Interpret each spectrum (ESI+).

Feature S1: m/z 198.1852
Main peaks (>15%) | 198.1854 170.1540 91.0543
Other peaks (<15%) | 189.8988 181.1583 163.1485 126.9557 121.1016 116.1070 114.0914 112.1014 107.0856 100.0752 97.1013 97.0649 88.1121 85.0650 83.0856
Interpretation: Composition C12H24NO+; not identified further. tR 554 s.
Peak assignments: 198.1854 precursor | 181.1583 C12H21O+ | 170.1540 C10H20NO+ | 163.1485 C12H19+ | 121.1016 C9H13+ | 116.1070 C6H14NO+ | 114.0914 C6H12NO+ | 107.0856 C8H11+ | 100.0752 C5H10NO+ | 97.1013 C7H13+ | 97.0649 C6H9O+ | 91.0543 C7H7+ | 88.1121 C5H14N+ | 85.0650 C5H9O+ | 83.0856 C6H11+

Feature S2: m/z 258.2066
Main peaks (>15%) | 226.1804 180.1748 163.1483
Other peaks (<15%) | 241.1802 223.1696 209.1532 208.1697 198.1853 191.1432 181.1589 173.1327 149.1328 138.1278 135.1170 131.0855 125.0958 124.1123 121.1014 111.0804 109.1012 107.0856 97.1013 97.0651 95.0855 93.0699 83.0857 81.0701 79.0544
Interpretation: Composition C14H28NO3+; not identified further. tR 556 s.
Peak assignments: 226.1804 C13H24NO2+ | 223.1696 C14H23O2+ | 208.1697 C13H22NO+ | 198.1853 C12H24NO+ | 181.1589 C12H21O+ | 180.1748 C12H22N+ | 173.1327 C13H17+ | 163.1483 C12H19+ | 121.1014 C9H13+ | 107.0856 C8H11+ | 97.1013 C7H13+ | 95.0855 C7H11+ | 83.0857 C6H11+ | 81.0701 C6H9+

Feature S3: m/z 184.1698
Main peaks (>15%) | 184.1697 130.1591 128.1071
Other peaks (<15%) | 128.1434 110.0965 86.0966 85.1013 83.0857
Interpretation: C11H22NO+; most likely C11H21NO as [M+H]+. No structure assigned. tR 556 s.
Chance of each structure for C11H21NO [M+H]+: N,N-dibutylprop-2-enamide, C=CC(=O)N(CCCC)CCCC: 0.14 | none of these: 0.86
Peak assignments: 184.1697 precursor | 130.1591 C8H20N+ | 128.1434 C8H18N+ | 128.1071 C7H14NO+ | 83.0857 C6H11+

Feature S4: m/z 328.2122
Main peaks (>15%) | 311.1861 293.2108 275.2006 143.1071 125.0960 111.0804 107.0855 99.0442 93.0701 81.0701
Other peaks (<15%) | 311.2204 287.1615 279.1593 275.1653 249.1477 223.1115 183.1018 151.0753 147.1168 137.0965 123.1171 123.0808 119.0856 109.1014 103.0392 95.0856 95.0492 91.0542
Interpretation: Composition C17H30NO5+; not identified further. tR 557 s.
Peak assignments: 311.1861 C17H27O5+ | 279.1593 C16H23O4+ | 275.1653 C17H23O3+ | 249.1477 C15H21O3+ | 183.1018 C10H15O3+ | 151.0753 C9H11O2+ | 147.1168 C11H15+ | 143.1071 C8H15O2+ | 137.0965 C9H13O+ | 125.0960 C8H13O+ | 123.1171 C9H15+ | 123.0808 C8H11O+ | 119.0856 C9H11+ | 111.0804 C7H11O+ | 109.1014 C8H13+ | 107.0855 C8H11+ | 103.0392 C4H7O3+ | 99.0442 C5H7O2+ | 95.0856 C7H11+ | 95.0492 C6H7O+ | 93.0701 C7H9+ | 91.0542 C7H7+ | 81.0701 C6H9+

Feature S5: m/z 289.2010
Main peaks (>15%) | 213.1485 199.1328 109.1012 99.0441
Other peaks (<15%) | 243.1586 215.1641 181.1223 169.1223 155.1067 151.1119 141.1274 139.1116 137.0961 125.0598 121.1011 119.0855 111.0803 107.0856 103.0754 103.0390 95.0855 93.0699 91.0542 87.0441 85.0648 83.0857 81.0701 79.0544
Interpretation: C15H29O5+; most likely C15H28O5 as [M+H]+. No structure assigned. tR 561 s.
Peak assignments: 213.1485 C12H21O3+ | 199.1328 C11H19O3+ | 137.0961 C9H13O+ | 121.1011 C9H13+ | 119.0855 C9H11+ | 109.1012 C8H13+ | 103.0754 C5H11O2+ | 103.0390 C4H7O3+ | 99.0441 C5H7O2+ | 95.0855 C7H11+ | 93.0699 C7H9+ | 91.0542 C7H7+

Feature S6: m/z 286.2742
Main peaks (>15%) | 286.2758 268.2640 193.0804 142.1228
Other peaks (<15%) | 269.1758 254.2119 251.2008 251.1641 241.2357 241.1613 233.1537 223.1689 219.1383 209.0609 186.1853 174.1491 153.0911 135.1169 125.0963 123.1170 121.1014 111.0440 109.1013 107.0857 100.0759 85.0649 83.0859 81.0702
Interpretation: Composition C17H36NO2+; not identified further. tR 561 s.
Peak assignments: 286.2758 precursor | 268.2640 C17H34NO+ | 186.1853 C11H24NO+ | 174.1491 C9H20NO2+ | 142.1228 C8H16NO+ | 125.0963 C8H13O+ | 123.1170 C9H15+ | 109.1013 C8H13+

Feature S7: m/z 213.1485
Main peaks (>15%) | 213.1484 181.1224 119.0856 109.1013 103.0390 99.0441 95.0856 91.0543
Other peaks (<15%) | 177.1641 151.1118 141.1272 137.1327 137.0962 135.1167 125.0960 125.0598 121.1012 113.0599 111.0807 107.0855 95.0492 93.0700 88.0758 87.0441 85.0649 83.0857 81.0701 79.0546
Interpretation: Composition C12H21O3+; not identified further. tR 562 s.
Peak assignments: 213.1484 precursor | 181.1224 C11H17O2+ | 151.1118 C10H15O+ | 137.0962 C9H13O+ | 135.1167 C10H15+ | 125.0598 C7H9O2+ | 121.1012 C9H13+ | 119.0856 C9H11+ | 109.1013 C8H13+ | 107.0855 C8H11+ | 103.0390 C4H7O3+ | 99.0441 C5H7O2+ | 95.0856 C7H11+ | 93.0700 C7H9+ | 91.0543 C7H7+ | 81.0701 C6H9+ | 79.0546 C6H7+

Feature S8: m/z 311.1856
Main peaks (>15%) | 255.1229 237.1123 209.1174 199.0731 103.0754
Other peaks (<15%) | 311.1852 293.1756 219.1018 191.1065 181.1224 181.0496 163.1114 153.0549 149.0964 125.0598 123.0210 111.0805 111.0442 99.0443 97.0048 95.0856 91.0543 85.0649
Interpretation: Tentative composition C17H27O5+. tR 563 s.
Peak assignments: 311.1852 precursor | 293.1756 C17H25O4+ | 255.1229 C13H19O5+ | 237.1123 C13H17O4+ | 209.1174 C12H17O3+ | 191.1065 C12H15O2+ | 181.0496 C9H9O4+ | 153.0549 C8H9O3+ | 103.0754 C5H11O2+

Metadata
Source given for the study: environmental samples
Instrument: Q Exactive
Setting: coral reef
Material: reef water dissolved organic matter
Dataset: Moorea2021 Diel PearlJam Recharge
MassIVE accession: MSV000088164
